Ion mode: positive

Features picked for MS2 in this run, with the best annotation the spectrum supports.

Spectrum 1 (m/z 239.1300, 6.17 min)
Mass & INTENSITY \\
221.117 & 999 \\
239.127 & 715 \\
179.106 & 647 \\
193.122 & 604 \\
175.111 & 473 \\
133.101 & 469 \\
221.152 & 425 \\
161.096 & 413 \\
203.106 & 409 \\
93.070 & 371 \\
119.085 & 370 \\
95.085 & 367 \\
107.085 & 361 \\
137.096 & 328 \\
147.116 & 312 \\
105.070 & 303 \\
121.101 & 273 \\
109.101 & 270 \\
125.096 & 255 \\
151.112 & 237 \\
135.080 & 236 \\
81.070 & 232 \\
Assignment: Ion formula C13H19O4+; adduct and structure open.
Peak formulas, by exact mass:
81.070 = C6H9+
93.070 = C7H9+
95.085 = C7H11+
105.070 = C8H9+
107.085 = C8H11+
109.101 = C8H13+
119.085 = C9H11+
125.096 = C8H13O+
135.080 = C9H11O+
137.096 = C9H13O+
147.116 = C11H15+ (loss of C2H4O4)
151.112 = C10H15O+ (loss of C3H4O3)
161.096 = C11H13O+ (loss of C2H6O3)
175.111 = C12H15O+ (loss of CH2O2 + H2O)
179.106 = C11H15O2+ (loss of C2H4O2)
193.122 = C12H17O2+ (loss of CH2O2)
203.106 = C13H15O2+ (loss of 2 H2O)
221.117 = C13H17O3+ (loss of H2O)
239.127 = C13H19O4+ (precursor)

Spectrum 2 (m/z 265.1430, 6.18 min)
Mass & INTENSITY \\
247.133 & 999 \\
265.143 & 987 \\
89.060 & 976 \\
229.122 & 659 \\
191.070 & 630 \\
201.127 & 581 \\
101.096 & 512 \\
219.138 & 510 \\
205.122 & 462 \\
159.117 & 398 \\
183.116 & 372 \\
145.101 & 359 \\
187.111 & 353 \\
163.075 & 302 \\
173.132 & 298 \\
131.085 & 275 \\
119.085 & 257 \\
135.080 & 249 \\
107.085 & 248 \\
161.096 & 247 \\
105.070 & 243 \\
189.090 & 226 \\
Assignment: Ion formula C15H21O4+; adduct and structure open.
Peak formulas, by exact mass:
101.096 = C6H13O+
105.070 = C8H9+
107.085 = C8H11+
119.085 = C9H11+
131.085 = C10H11+
135.080 = C9H11O+
161.096 = C11H13O+
163.075 = C10H11O2+
173.132 = C13H17+ (loss of C2H4O4)
183.116 = C14H15+ (loss of CH6O4)
187.111 = C13H15O+ (loss of C2H6O3)
189.090 = C12H13O2+ (loss of C3H8O2)
191.070 = C11H11O3+ (loss of C4H10O)
201.127 = C14H17O+ (loss of CH2O2 + H2O)
205.122 = C13H17O2+ (loss of C2H4O2)
219.138 = C14H19O2+ (loss of CH2O2)
229.122 = C15H17O2+ (loss of 2 H2O)
247.133 = C15H19O3+ (loss of H2O)
265.143 = C15H21O4+ (precursor)

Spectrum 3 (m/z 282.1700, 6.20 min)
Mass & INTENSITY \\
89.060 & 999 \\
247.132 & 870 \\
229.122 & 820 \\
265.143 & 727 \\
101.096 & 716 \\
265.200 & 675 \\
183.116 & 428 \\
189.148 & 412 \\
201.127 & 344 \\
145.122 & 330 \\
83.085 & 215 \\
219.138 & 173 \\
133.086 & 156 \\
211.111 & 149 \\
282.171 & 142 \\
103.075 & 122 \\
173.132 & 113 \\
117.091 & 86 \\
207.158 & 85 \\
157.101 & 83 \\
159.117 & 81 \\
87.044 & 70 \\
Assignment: Ion formula C15H24NO4+; adduct and structure open. Likely class: Prenol lipids.
Peak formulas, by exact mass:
83.085 = C6H11+
87.044 = C4H7O2+
101.096 = C6H13O+
103.075 = C5H11O2+
117.091 = C6H13O2+
145.122 = C8H17O2+
157.101 = C12H13+
173.132 = C13H17+
183.116 = C14H15+ (loss of CH9NO4)
189.148 = C10H21O3+ (loss of C5H3NO)
201.127 = C14H17O+ (loss of CH7NO3)
211.111 = C15H15O+ (loss of H9NO3)
219.138 = C14H19O2+ (loss of CH5NO2)
229.122 = C15H17O2+ (loss of 2 H2O + NH3)
247.132 = C15H19O3+ (loss of H2O + NH3)
265.143 = C15H21O4+ (loss of NH3)
282.171 = C15H24NO4+ (precursor)

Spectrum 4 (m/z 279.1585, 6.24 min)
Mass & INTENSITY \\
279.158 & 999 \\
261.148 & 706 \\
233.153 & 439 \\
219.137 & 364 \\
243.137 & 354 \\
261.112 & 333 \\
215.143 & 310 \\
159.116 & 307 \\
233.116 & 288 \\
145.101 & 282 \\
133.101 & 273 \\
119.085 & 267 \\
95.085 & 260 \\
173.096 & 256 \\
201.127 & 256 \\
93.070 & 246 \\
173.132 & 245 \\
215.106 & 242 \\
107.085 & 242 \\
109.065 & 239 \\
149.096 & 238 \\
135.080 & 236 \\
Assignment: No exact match. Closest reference: parthenolide, C=C1C(=O)OC2C1CCC(C)=CCCC1(C)OC21 ([M+H]+ 249.1485), shifted by +30.0106 (+CH2O). 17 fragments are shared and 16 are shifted. Likely C16H22O4, observed as [M+H]+. Treat the relationship as a lead only.
Peak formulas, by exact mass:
93.070 = C7H9+
95.085 = C7H11+
107.085 = C8H11+
109.065 = C7H9O+
119.085 = C9H11+
135.080 = C9H11O+
149.096 = C10H13O+
173.096 = C12H13O+
201.127 = C14H17O+ (loss of C2H6O3)
215.143 = C15H19O+ (loss of CH2O2 + H2O)
219.137 = C14H19O2+ (loss of C2H4O2)
233.116 = C14H17O3+ (loss of C2H6O)
233.153 = C15H21O2+ (loss of CH2O2)
243.137 = C16H19O2+ (loss of 2 H2O)
261.148 = C16H21O3+ (loss of H2O)
279.158 = C16H23O4+ (precursor)

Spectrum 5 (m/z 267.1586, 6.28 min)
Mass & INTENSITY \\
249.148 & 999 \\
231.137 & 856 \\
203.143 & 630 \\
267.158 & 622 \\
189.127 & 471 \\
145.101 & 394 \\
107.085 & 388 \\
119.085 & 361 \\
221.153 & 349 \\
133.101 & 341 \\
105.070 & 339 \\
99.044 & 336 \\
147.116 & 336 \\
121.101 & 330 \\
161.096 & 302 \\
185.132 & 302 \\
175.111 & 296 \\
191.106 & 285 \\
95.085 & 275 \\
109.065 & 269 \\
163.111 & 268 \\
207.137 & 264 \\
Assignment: Ion formula C15H23O4+; adduct and structure open. Likely class: Prenol lipids.
Peak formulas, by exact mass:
95.085 = C7H11+
99.044 = C5H7O2+
105.070 = C8H9+
107.085 = C8H11+
109.065 = C7H9O+
119.085 = C9H11+
147.116 = C11H15+
161.096 = C11H13O+
163.111 = C11H15O+
175.111 = C12H15O+ (loss of C3H8O3)
185.132 = C14H17+ (loss of CH6O4)
189.127 = C13H17O+ (loss of C2H6O3)
191.106 = C12H15O2+ (loss of C3H8O2)
203.143 = C14H19O+ (loss of CH2O2 + H2O)
207.137 = C13H19O2+ (loss of C2H4O2)
221.153 = C14H21O2+ (loss of CH2O2)
231.137 = C15H19O2+ (loss of 2 H2O)
249.148 = C15H21O3+ (loss of H2O)
267.158 = C15H23O4+ (precursor)

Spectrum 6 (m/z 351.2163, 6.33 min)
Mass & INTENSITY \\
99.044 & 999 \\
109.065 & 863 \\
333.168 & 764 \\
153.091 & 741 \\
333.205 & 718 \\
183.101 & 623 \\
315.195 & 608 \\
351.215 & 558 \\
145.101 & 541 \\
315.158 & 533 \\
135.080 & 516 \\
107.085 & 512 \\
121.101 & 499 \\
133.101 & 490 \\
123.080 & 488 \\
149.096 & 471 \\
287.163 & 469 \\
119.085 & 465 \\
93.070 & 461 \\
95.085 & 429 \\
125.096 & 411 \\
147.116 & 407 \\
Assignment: Ion formula C20H31O5+; adduct and structure open.
Peak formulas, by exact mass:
93.070 = C7H9+
95.085 = C7H11+
99.044 = C5H7O2+
107.085 = C8H11+
109.065 = C7H9O+
119.085 = C9H11+
123.080 = C8H11O+
125.096 = C8H13O+
135.080 = C9H11O+
147.116 = C11H15+
149.096 = C10H13O+
153.091 = C9H13O2+
183.101 = C10H15O3+
287.163 = C18H23O3+ (loss of C2H8O2)
315.195 = C20H27O3+ (loss of 2 H2O)
333.205 = C20H29O4+ (loss of H2O)
351.215 = C20H31O5+ (precursor)

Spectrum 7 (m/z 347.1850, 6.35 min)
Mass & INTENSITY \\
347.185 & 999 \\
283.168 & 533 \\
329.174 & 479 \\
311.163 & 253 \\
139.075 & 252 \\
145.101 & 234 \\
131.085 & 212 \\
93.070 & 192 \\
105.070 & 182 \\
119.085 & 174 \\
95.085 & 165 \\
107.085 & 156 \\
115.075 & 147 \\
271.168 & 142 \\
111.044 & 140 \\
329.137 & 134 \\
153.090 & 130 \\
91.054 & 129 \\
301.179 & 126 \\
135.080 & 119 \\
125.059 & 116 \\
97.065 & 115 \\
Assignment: Ion formula C20H27O5+; adduct and structure open.
Peak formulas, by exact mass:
91.054 = C7H7+
93.070 = C7H9+
95.085 = C7H11+
97.065 = C6H9O+
105.070 = C8H9+
107.085 = C8H11+
111.044 = C6H7O2+
115.075 = C6H11O2+
119.085 = C9H11+
125.059 = C7H9O2+
131.085 = C10H11+
135.080 = C9H11O+
139.075 = C8H11O2+
153.090 = C9H13O2+
271.168 = C18H23O2+ (loss of C2H4O3)
283.168 = C19H23O2+ (loss of CH2O2 + H2O)
301.179 = C19H25O3+ (loss of CH2O2)
311.163 = C20H23O3+ (loss of 2 H2O)
329.174 = C20H25O4+ (loss of H2O)
347.185 = C20H27O5+ (precursor)

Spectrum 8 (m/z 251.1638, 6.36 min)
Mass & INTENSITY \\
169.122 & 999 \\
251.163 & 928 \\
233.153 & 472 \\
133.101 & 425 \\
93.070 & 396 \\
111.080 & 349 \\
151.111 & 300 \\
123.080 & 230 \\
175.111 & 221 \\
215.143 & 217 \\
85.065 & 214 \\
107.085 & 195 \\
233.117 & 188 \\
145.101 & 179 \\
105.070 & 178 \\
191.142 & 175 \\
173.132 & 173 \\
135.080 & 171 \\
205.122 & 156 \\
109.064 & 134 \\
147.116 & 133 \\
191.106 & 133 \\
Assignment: Likely formula C15H22O3 ([M+H]+, ion C15H23O3+).
Peak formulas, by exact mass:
85.065 = C5H9O+
93.070 = C7H9+
105.070 = C8H9+
107.085 = C8H11+
109.064 = C7H9O+
111.080 = C7H11O+
123.080 = C8H11O+
135.080 = C9H11O+
147.116 = C11H15+
151.111 = C10H15O+
169.122 = C10H17O2+ (loss of C5H6O)
173.132 = C13H17+ (loss of C2H6O3)
175.111 = C12H15O+ (loss of C3H8O2)
191.106 = C12H15O2+ (loss of C3H8O)
191.142 = C13H19O+ (loss of C2H4O2)
205.122 = C13H17O2+ (loss of C2H6O)
215.143 = C15H19O+ (loss of 2 H2O)
233.153 = C15H21O2+ (loss of H2O)
251.163 = C15H23O3+ (precursor)

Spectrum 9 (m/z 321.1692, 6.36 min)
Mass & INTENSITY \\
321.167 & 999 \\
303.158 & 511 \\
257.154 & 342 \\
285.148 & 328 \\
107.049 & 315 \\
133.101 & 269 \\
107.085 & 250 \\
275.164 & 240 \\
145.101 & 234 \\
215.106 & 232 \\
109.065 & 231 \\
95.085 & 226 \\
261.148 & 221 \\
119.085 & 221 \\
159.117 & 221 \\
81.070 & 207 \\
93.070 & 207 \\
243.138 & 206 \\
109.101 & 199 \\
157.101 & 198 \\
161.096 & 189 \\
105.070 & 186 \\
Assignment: Ion formula C18H25O5+; adduct and structure open.
Peak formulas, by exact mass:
81.070 = C6H9+
93.070 = C7H9+
95.085 = C7H11+
105.070 = C8H9+
107.049 = C7H7O+
107.085 = C8H11+
109.065 = C7H9O+
109.101 = C8H13+
119.085 = C9H11+
157.101 = C12H13+
161.096 = C11H13O+
215.106 = C14H15O2+
243.138 = C16H19O2+ (loss of C2H6O3)
257.154 = C17H21O2+ (loss of CH2O2 + H2O)
261.148 = C16H21O3+ (loss of C2H4O2)
275.164 = C17H23O3+ (loss of CH2O2)
285.148 = C18H21O3+ (loss of 2 H2O)
303.158 = C18H23O4+ (loss of H2O)
321.167 = C18H25O5+ (precursor)

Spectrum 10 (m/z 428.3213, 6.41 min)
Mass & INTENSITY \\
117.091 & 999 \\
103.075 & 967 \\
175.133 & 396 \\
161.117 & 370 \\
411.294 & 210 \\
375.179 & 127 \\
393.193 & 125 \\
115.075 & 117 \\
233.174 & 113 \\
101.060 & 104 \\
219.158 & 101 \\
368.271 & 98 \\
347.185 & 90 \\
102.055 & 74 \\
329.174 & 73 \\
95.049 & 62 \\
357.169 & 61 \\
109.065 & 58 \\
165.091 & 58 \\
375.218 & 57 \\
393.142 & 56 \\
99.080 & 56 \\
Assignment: Likely formula C20H42O8 ([M+NH4]+, ion C20H46NO8+).
Peak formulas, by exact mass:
95.049 = C6H7O+
99.080 = C6H11O+
101.060 = C5H9O2+
103.075 = C5H11O2+
109.065 = C7H9O+
115.075 = C6H11O2+
117.091 = C6H13O2+
161.117 = C8H17O3+
165.091 = C10H13O2+
175.133 = C9H19O3+
219.158 = C11H23O4+
233.174 = C12H25O4+
411.294 = C20H43O8+ (loss of NH3)

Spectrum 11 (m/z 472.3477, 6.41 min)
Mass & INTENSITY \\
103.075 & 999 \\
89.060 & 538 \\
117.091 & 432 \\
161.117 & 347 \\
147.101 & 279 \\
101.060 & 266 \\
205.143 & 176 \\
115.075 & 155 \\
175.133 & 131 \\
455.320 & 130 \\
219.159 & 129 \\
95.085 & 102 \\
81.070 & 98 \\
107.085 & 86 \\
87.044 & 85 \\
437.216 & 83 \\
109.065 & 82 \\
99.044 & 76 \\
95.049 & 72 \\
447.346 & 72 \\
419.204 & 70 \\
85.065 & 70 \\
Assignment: Likely formula C22H46O9 ([M+NH4]+, ion C22H50NO9+). Likely class: Organooxygen compounds.
Peak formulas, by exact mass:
81.070 = C6H9+
85.065 = C5H9O+
87.044 = C4H7O2+
89.060 = C4H9O2+
95.049 = C6H7O+
95.085 = C7H11+
99.044 = C5H7O2+
101.060 = C5H9O2+
103.075 = C5H11O2+
107.085 = C8H11+
109.065 = C7H9O+
115.075 = C6H11O2+
117.091 = C6H13O2+
147.101 = C7H15O3+
161.117 = C8H17O3+
175.133 = C9H19O3+
205.143 = C10H21O4+
219.159 = C11H23O4+
455.320 = C22H47O9+ (loss of NH3)
Possible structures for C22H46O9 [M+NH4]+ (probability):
OCCCOCCCOCCCOCCCOCCCOCCCOCCOCCO (in silico): 0.09
CC(CO)OCC(C)OCC(C)OCC(C)OCC(C)OCC(C)OCCOCCO (in silico): 0.03
other: 0.88

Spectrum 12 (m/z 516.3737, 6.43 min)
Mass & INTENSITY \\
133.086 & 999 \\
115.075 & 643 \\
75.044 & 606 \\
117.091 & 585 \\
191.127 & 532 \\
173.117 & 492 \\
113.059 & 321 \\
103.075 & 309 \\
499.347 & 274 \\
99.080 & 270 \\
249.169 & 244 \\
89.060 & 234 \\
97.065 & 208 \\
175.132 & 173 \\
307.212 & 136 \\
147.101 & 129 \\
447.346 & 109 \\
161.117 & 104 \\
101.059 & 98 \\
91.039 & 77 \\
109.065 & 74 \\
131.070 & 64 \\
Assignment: Likely formula C24H50O10 ([M+NH4]+, ion C24H54NO10+).
Peak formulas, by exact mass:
75.044 = C3H7O2+
89.060 = C4H9O2+
91.039 = C3H7O3+
97.065 = C6H9O+
99.080 = C6H11O+
101.059 = C5H9O2+
103.075 = C5H11O2+
109.065 = C7H9O+
113.059 = C6H9O2+
115.075 = C6H11O2+
117.091 = C6H13O2+
131.070 = C6H11O3+
147.101 = C7H15O3+
161.117 = C8H17O3+
173.117 = C9H17O3+
175.132 = C9H19O3+
191.127 = C9H19O4+
249.169 = C12H25O5+
499.347 = C24H51O10+ (loss of NH3)

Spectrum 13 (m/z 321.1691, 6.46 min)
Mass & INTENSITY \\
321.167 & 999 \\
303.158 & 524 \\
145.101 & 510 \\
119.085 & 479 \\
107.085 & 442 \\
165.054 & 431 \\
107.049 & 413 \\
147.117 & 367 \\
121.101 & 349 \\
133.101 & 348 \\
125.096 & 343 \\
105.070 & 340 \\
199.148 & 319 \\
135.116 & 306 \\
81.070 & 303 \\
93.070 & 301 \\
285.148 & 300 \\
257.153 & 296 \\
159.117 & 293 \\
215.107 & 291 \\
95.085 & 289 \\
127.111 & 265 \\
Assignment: Unknown.

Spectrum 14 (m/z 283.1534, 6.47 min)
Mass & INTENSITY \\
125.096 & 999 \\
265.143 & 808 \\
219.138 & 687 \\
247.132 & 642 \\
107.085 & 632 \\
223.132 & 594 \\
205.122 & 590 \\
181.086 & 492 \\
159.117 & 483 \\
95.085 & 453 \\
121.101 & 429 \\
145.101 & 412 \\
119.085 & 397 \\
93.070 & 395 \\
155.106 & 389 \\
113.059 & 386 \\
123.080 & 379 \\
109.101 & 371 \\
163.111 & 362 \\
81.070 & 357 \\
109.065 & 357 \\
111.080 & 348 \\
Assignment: Ion formula C15H23O5+; adduct and structure open.
Peak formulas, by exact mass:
81.070 = C6H9+
93.070 = C7H9+
95.085 = C7H11+
107.085 = C8H11+
109.065 = C7H9O+
109.101 = C8H13+
111.080 = C7H11O+
113.059 = C6H9O2+
119.085 = C9H11+
123.080 = C8H11O+
125.096 = C8H13O+
155.106 = C9H15O2+
163.111 = C11H15O+
181.086 = C10H13O3+
205.122 = C13H17O2+ (loss of C2H6O3)
219.138 = C14H19O2+ (loss of CH2O2 + H2O)
223.132 = C13H19O3+ (loss of C2H4O2)
247.132 = C15H19O3+ (loss of 2 H2O)
265.143 = C15H21O4+ (loss of H2O)

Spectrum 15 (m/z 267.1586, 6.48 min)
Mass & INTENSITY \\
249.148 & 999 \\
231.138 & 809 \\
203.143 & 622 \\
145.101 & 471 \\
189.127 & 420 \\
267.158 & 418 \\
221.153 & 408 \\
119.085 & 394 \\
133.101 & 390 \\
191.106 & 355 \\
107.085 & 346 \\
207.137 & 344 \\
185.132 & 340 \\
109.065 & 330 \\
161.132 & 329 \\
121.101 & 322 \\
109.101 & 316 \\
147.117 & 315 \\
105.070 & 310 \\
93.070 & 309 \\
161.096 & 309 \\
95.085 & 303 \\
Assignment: Ion formula C15H23O4+; adduct and structure open. Likely class: Prenol lipids.
Peak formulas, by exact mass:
93.070 = C7H9+
95.085 = C7H11+
105.070 = C8H9+
107.085 = C8H11+
109.065 = C7H9O+
109.101 = C8H13+
119.085 = C9H11+
147.117 = C11H15+
161.096 = C11H13O+
161.132 = C12H17+
185.132 = C14H17+ (loss of CH6O4)
189.127 = C13H17O+ (loss of C2H6O3)
191.106 = C12H15O2+ (loss of C3H8O2)
203.143 = C14H19O+ (loss of CH2O2 + H2O)
207.137 = C13H19O2+ (loss of C2H4O2)
221.153 = C14H21O2+ (loss of CH2O2)
231.138 = C15H19O2+ (loss of 2 H2O)
249.148 = C15H21O3+ (loss of H2O)
267.158 = C15H23O4+ (precursor)

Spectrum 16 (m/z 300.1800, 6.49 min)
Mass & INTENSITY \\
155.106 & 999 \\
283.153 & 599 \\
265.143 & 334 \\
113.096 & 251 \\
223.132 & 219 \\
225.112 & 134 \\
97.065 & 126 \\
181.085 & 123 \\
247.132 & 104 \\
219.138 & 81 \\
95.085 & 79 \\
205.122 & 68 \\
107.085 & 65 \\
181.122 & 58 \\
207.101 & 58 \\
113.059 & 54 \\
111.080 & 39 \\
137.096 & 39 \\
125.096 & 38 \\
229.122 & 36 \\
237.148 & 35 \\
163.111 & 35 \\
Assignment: Likely formula C15H22O5 ([M+NH4]+, ion C15H26NO5+).
Peak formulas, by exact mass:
95.085 = C7H11+
97.065 = C6H9O+
107.085 = C8H11+
113.059 = C6H9O2+
113.096 = C7H13O+
155.106 = C9H15O2+
181.085 = C10H13O3+
181.122 = C11H17O2+
205.122 = C13H17O2+ (loss of C2H9NO3)
207.101 = C12H15O3+ (loss of C3H11NO2)
219.138 = C14H19O2+ (loss of CH7NO3)
223.132 = C13H19O3+ (loss of C2H7NO2)
225.112 = C12H17O4+ (loss of C3H9NO)
247.132 = C15H19O3+ (loss of 2 H2O + NH3)
265.143 = C15H21O4+ (loss of H2O + NH3)
283.153 = C15H23O5+ (loss of NH3)

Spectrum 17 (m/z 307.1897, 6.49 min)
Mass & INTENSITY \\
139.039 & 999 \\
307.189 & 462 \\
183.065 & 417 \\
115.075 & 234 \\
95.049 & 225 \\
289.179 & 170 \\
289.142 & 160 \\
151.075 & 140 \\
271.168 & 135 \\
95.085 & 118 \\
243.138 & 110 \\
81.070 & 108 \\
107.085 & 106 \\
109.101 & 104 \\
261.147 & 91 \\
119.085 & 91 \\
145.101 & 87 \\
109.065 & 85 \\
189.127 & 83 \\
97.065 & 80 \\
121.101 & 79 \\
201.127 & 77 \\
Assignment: Ion formula C18H27O4+; adduct and structure open.
Peak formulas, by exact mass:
81.070 = C6H9+
95.049 = C6H7O+
95.085 = C7H11+
97.065 = C6H9O+
107.085 = C8H11+
109.065 = C7H9O+
109.101 = C8H13+
115.075 = C6H11O2+
119.085 = C9H11+
139.039 = C7H7O3+
151.075 = C9H11O2+
183.065 = C9H11O4+
189.127 = C13H17O+
201.127 = C14H17O+
243.138 = C16H19O2+ (loss of C2H8O2)
261.147 = C16H21O3+ (loss of C2H6O)
271.168 = C18H23O2+ (loss of 2 H2O)
289.179 = C18H25O3+ (loss of H2O)
307.189 = C18H27O4+ (precursor)

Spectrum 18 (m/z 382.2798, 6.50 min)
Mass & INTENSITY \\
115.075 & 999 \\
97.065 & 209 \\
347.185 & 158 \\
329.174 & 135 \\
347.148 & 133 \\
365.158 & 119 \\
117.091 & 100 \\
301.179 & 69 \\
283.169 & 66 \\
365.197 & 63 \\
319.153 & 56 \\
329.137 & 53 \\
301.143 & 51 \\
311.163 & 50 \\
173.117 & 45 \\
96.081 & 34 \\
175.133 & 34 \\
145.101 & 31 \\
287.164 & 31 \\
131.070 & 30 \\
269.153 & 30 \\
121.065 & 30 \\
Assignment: Likely formula C18H36O7 ([M+NH4]+, ion C18H40NO7+).
Peak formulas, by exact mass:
97.065 = C6H9O+
115.075 = C6H11O2+
117.091 = C6H13O2+
173.117 = C9H17O3+

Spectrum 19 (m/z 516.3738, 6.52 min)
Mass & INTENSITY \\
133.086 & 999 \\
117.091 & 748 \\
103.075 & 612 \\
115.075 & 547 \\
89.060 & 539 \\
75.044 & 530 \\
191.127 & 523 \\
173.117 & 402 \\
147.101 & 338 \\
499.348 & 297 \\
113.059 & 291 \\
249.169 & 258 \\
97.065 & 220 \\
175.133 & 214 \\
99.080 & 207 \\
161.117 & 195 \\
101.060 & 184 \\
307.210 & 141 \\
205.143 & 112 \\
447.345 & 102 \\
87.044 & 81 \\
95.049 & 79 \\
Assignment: Likely formula C24H50O10 ([M+NH4]+, ion C24H54NO10+).
Peak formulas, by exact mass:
75.044 = C3H7O2+
87.044 = C4H7O2+
89.060 = C4H9O2+
95.049 = C6H7O+
97.065 = C6H9O+
99.080 = C6H11O+
101.060 = C5H9O2+
103.075 = C5H11O2+
113.059 = C6H9O2+
115.075 = C6H11O2+
117.091 = C6H13O2+
147.101 = C7H15O3+
161.117 = C8H17O3+
173.117 = C9H17O3+
175.133 = C9H19O3+
191.127 = C9H19O4+
205.143 = C10H21O4+
249.169 = C12H25O5+
499.348 = C24H51O10+ (loss of NH3)

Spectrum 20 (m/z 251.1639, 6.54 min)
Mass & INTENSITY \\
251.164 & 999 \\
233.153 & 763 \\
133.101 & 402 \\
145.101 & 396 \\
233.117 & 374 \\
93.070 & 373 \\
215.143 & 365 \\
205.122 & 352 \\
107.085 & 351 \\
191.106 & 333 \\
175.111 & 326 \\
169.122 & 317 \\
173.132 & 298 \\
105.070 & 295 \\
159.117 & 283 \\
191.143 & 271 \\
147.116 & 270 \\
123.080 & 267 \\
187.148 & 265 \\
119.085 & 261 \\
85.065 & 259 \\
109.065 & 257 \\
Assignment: Likely formula C15H22O3 ([M+H]+, ion C15H23O3+).
Peak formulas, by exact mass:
85.065 = C5H9O+
93.070 = C7H9+
105.070 = C8H9+
107.085 = C8H11+
109.065 = C7H9O+
119.085 = C9H11+
123.080 = C8H11O+
147.116 = C11H15+
169.122 = C10H17O2+ (loss of C5H6O)
173.132 = C13H17+ (loss of C2H6O3)
175.111 = C12H15O+ (loss of C3H8O2)
187.148 = C14H19+ (loss of CH2O2 + H2O)
191.106 = C12H15O2+ (loss of C3H8O)
191.143 = C13H19O+ (loss of C2H4O2)
205.122 = C13H17O2+ (loss of C2H6O)
215.143 = C15H19O+ (loss of 2 H2O)
233.153 = C15H21O2+ (loss of H2O)
251.164 = C15H23O3+ (precursor)
